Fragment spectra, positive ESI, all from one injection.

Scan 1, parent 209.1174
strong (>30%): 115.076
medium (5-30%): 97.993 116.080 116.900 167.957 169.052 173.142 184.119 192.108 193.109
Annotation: Likely formula C12H16O3 ([M+H]+, ion C12H17O3+). Estimated probability 0.91. RT = 325 s.
Structure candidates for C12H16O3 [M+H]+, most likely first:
- 41% 2-Phenoxyethyl isobutyrate, CC(C)C(=O)OCCOc1ccccc1
- 59% something else
Peak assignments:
- 115.076: C6H11O2+ (C6H6O lost)

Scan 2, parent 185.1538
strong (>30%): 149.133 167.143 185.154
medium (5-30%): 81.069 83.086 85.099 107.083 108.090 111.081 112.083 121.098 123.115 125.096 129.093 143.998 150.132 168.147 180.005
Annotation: The ion is C11H21O2+. Class: Lactones. Estimated probability 1.00. RT = 344 s.
Structure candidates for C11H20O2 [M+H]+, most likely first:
- 16% delta-Undecalactone, CCCCCCC1CCCC(=O)O1
- 7% CCCCCCC1(C)CCC(=O)O1
- 6% gamma-Undecalactone, CCCCCCCC1CCC(=O)O1
- 4% 9-Methyldecano-4-lactone, CC(C)CCCCC1CCC(=O)O1
- 4% 7-pentyloxepan-2-one, CCCCCC1CCCCC(=O)O1
- 63% something else
Peak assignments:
- 185.154: precursor
- 167.143: C11H19O+ (H2O lost)
- 149.133: C11H17+ (2 H2O lost)
- 125.096: C8H13O+ (C3H8O lost)
- 111.081: C7H11O+ (C4H10O lost)
- 83.086: C6H11+
- 81.069: C6H9+

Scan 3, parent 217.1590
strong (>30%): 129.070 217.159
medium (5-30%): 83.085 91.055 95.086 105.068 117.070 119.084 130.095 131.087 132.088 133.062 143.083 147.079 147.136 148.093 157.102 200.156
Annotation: The ion is C15H21O+. Class: Cinnamaldehydes. Estimated probability 1.00. RT = 411 s.
Peak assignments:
- 217.159: precursor
- 157.102: C12H13+ (C3H8O lost)
- 147.079: C10H11O+ (C5H10 lost)
- 129.070: C10H9+ (C5H12O lost)
- 119.084: C9H11+ (C6H10O lost)
- 117.070: C9H9+
- 95.086: C7H11+
- 91.055: C7H7+
- 83.085: C6H11+

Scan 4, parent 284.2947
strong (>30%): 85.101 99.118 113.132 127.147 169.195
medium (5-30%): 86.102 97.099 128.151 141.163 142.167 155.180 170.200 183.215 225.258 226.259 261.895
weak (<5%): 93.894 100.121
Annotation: The ion is C18H38NO+. Estimated probability 0.99. RT = 498 s.
Peak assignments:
- 225.258: C16H33+ (C2H5NO lost)
- 169.195: C12H25+
- 155.180: C11H23+
- 141.163: C10H21+
- 127.147: C9H19+
- 113.132: C8H17+
- 99.118: C7H15+
- 85.101: C6H13+

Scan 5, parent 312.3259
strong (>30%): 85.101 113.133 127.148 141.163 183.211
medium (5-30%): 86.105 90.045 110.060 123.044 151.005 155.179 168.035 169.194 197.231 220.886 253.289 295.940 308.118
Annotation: The ion is C20H42NO+. Estimated probability 0.98. RT = 536 s.
Peak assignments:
- 253.289: C18H37+ (C2H5NO lost)
- 183.211: C13H27+
- 169.194: C12H25+
- 155.179: C11H23+
- 141.163: C10H21+
- 127.148: C9H19+
- 113.133: C8H17+
- 85.101: C6H13+

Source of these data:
Organism listed for the study: Homo sapiens
Acquired on: maXis
Preparation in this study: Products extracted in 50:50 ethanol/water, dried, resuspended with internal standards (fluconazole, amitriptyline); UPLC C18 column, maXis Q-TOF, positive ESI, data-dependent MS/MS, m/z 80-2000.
Study design: Personal beauty products brought in by volunteers were analysed by LC-MS/MS to catalogue ingredients that later appear on skin. The products were sampled before the study (T0) and when volunteers returned to their normal routine (weeks 7-9). Each run is one product from one volunteer.
This injection: material: personal beauty product; method: UPLC-Q-TOF maXis positive mode
Study: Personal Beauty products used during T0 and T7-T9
